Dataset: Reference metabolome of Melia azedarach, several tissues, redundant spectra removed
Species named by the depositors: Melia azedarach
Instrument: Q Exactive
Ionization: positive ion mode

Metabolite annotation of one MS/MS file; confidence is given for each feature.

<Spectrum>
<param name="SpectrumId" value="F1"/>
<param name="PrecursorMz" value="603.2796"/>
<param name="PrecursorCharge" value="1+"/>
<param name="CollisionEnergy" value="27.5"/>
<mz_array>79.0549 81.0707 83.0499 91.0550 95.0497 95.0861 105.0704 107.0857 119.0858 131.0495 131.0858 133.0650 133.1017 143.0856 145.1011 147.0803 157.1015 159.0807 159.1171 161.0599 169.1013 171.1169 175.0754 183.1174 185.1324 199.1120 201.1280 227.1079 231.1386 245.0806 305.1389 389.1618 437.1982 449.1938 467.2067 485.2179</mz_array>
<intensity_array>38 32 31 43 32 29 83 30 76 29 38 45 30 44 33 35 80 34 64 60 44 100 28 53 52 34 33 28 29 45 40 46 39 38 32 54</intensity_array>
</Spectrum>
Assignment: Composition C32H43O11+; not identified further. Likely class: Prenol lipids.

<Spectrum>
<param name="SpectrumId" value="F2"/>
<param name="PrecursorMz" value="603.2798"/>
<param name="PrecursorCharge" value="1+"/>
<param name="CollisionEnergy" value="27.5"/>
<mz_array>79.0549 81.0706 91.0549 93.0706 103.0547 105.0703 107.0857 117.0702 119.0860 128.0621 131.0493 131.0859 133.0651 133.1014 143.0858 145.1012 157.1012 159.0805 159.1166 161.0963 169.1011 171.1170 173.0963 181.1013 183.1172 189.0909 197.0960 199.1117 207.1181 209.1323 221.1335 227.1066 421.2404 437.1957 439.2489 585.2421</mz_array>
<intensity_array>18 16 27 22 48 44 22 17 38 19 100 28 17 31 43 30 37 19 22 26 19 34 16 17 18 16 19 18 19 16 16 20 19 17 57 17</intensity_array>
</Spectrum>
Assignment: Main product ions: 439.2489 C27H35O5+, 131.0493 C9H7O+, 103.0547 C8H7+. Composition C32H43O11+; not identified further.

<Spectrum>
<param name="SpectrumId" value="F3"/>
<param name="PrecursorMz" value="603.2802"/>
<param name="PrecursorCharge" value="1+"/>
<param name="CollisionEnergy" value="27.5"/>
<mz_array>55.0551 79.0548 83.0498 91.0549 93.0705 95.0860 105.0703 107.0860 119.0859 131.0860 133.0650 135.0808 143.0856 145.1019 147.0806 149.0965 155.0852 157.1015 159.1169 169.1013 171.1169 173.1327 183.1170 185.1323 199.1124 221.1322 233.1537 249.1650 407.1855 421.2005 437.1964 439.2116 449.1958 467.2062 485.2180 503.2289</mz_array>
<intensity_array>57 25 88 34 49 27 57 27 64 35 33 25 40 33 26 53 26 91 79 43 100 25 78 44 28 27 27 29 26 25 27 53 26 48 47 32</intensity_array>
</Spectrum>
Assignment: Peaks explained: 171.1169 C13H15+, 159.1169 C12H15+, 157.1015 C12H13+, 83.0498 C5H7O+. Composition C32H43O11+; not identified further.

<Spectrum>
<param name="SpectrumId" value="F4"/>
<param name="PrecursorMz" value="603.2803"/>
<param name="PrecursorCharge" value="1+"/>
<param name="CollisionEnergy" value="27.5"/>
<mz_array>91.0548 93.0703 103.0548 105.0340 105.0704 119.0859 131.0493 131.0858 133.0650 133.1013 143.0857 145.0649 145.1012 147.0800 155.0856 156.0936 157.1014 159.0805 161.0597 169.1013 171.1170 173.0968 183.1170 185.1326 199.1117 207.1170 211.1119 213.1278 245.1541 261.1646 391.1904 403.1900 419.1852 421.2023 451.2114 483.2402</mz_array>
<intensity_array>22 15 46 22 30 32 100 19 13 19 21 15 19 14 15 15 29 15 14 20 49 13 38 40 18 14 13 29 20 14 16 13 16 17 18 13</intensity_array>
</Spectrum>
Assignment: Composition C32H43O11+; not identified further.

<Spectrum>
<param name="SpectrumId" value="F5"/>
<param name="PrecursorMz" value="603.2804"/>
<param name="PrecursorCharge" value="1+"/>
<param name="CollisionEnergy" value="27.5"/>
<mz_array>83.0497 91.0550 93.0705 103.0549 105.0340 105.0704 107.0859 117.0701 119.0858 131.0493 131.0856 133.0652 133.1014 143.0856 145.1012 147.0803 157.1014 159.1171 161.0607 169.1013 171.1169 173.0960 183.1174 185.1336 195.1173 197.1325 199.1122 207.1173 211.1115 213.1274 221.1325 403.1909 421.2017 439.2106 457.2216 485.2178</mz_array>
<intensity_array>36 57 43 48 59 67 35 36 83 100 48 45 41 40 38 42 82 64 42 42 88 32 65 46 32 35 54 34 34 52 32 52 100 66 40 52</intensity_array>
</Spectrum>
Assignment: Composition C32H43O11+; not identified further.

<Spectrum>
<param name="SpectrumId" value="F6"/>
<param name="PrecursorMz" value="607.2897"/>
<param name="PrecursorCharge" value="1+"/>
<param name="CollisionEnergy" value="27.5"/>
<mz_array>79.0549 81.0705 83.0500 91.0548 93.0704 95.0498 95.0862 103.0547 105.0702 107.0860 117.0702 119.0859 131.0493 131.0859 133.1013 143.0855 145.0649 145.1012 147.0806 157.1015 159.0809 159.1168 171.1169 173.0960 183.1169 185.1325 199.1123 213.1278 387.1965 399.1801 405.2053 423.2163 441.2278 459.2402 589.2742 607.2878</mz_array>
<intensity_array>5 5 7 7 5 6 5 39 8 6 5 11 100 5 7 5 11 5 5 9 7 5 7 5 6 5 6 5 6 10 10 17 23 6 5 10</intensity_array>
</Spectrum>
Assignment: Composition C35H43O9+; not identified further.

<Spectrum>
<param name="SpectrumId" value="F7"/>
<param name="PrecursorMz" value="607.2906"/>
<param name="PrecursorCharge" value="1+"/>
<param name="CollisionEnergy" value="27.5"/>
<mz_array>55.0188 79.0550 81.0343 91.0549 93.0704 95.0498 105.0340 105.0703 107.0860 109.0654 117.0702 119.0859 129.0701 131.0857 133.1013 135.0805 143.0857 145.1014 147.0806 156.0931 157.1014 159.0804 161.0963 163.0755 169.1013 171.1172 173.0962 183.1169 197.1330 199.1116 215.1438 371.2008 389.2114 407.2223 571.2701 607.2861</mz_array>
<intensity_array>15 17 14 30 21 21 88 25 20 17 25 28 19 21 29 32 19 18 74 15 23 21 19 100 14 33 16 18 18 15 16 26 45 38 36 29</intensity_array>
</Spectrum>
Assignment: Assigned ions: 571.2701 C35H39O7+, 407.2223 C26H31O4+, 389.2114 C26H29O3+, 163.0755 C10H11O2+, 147.0806 C10H11O+, 105.0340 C7H5O+. Ion C35H43O9+, likely [M+H]+ of C35H42O9; structure open. Likely class: Prenol lipids.

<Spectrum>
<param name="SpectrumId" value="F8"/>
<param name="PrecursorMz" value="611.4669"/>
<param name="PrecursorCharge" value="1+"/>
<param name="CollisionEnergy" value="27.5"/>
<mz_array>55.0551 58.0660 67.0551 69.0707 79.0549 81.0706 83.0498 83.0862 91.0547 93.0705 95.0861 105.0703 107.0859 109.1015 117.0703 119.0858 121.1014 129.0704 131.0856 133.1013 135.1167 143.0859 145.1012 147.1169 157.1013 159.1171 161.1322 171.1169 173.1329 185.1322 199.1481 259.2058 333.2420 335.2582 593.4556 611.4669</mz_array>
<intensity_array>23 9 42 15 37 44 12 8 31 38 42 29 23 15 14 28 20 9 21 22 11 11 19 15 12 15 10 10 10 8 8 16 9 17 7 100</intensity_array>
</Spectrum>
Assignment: Composition C39H63O5+; not identified further.
